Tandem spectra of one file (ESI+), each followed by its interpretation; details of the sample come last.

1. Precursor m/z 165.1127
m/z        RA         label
165.113    1000       C8H13N4+ precursor
149.082    34         C7H9N4+ (CH4 lost)
148.115    43
148.086    240        C8H10N3+ (NH3 lost)
137.109    43
125.102    43
125.077    135
124.085    133        C6H10N3+ (C2H3N lost)
123.091    34         C7H11N2+ (CH2N2 lost)
109.078    49
107.058    59         C6H7N2+ (C2H6N2 lost)
97.076     54         C5H9N2+ (C3H4N2 lost)
83.057     238
Assignment: Composition C8H13N4+; not identified further. Elutes at 450 s.

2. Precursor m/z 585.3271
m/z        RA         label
558.018    108
537.011    77
531.289    137        C30H43O8+ (3 H2O lost)
526.168    91
492.039    85
439.120    74
418.143    145
403.084    103
389.237    91
374.279    111
373.277    646
371.115    94
358.287    174
356.268    342
355.264    1000       C24H35O2+
243.208    117        C18H27+
217.190    77
191.172    74
173.096    83         C12H13O+
135.117    77         C10H15+
133.098    94
128.067    77
Assignment: Composition C30H49O11+; not identified further. Elutes at 203 s.

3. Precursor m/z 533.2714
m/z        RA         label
533.273    1000       C27H42NaO9+ precursor
418.187    50
415.181    54
415.143    49
399.243    49
379.220    49         C23H32NaO3+
375.896    63
359.219    50
358.245    171
358.196    83
357.239    806
355.116    67
341.246    58
323.662    59
301.255    59
261.100    49
257.014    59
199.020    88         C6H8NaO6+
198.999    50
192.935    50
190.090    79
123.052    52
Assignment: Composition C27H42NaO9+; not identified further. Elutes at 211 s.

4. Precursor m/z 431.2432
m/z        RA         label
431.243    1000       C25H35O6+ precursor
414.237    13
322.133    18
321.134    73         C17H21O6+
286.097    14
273.222    49         C19H29O+
273.193    13
258.088    23
256.215    116
255.211    741        C19H27+
214.112    14
199.147    17
185.132    17
161.132    71         C12H17+
159.114    82         C12H15+
151.149    16
147.115    51         C11H15+
146.101    15
145.099    93         C11H13+
135.120    41
133.101    31         C10H13+
121.101    20
Assignment: Composition C25H35O6+; not identified further. Class: Steroids and steroid derivatives. Elutes at 208 s.
Possible structures for C25H38O8 [M+H-2H2O]+ (probability): Androsterone glucuronide, CC12CCC3C(CCC4CC(OC5OC(C(=O)O)C(O)C(O)C5O)CCC43C)C1CCC2=O, p=0.30; not listed, p=0.70

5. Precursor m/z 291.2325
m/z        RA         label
291.234    100
274.223    89
273.216    206        C19H29O+ (H2O lost)
271.119    77
256.212    223
255.210    1000       C19H27+ (2 H2O lost)
237.058    80
232.960    74
215.176    391        C16H23+ (C3H8O2 lost)
200.163    91
199.149    191
187.148    137        C14H19+
175.957    111
175.148    74         C13H19+
173.126    129
173.113    97
159.119    137
145.096    89
136.123    80
133.098    171
131.081    71
105.068    89         C8H9+
Assignment: Composition C19H31O2+; not identified further. Elutes at 206 s.

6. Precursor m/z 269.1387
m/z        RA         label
252.140    71
251.126    328        C14H19O4+ (H2O lost)
251.064    29
245.098    70
238.135    37
234.164    47
233.155    42
232.998    41
223.148    52
215.017    26
210.124    239
209.116    1000       C12H17O3+ (C2H4O2 lost)
204.142    32
201.060    32
185.128    60
158.909    42
131.081    41
123.079    41         C8H11O+
119.082    34
97.029     37
81.031     42
Assignment: Composition C14H21O5+; not identified further. This ion alone may not settle the call. Elutes at 205 s.

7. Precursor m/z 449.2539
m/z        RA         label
431.243    178        C25H35O6+ (H2O lost)
340.202    96
291.147    85
283.228    96
282.196    66
273.225    140
268.885    68
256.212    172
255.210    1000       C19H27+
255.163    121
241.163    55
225.028    59
203.104    57         C13H15O2+
199.149    83
198.113    72
196.124    66
191.178    79         C14H23+
161.126    64
150.096    64
145.097    127
135.077    66
133.103    64
Assignment: Composition C25H37O7+; not identified further. This ion alone may not settle the call. Elutes at 208 s.

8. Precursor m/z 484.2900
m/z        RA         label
484.291    179        C25H42NO8+ precursor
477.237    66
431.244    123
375.131    60
307.184    131
306.980    80
291.236    308
274.224    187
273.223    702
256.218    249
255.210    1000       C19H27+
225.110    56         C12H17O4+
221.167    60
215.180    105
213.172    56
191.143    62         C13H19O+
177.045    115
173.133    143        C13H17+
159.032    147
141.017    268        C6H5O4+
130.073    56
93.065     70
Assignment: Composition C25H42NO8+; not identified further. Class: Steroids and steroid derivatives. Elutes at 208 s.

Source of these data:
Organism: Homo sapiens
Instrument: maXis
Material: urine
Clinical group: healthy
Project: DrugMetabolism
Repository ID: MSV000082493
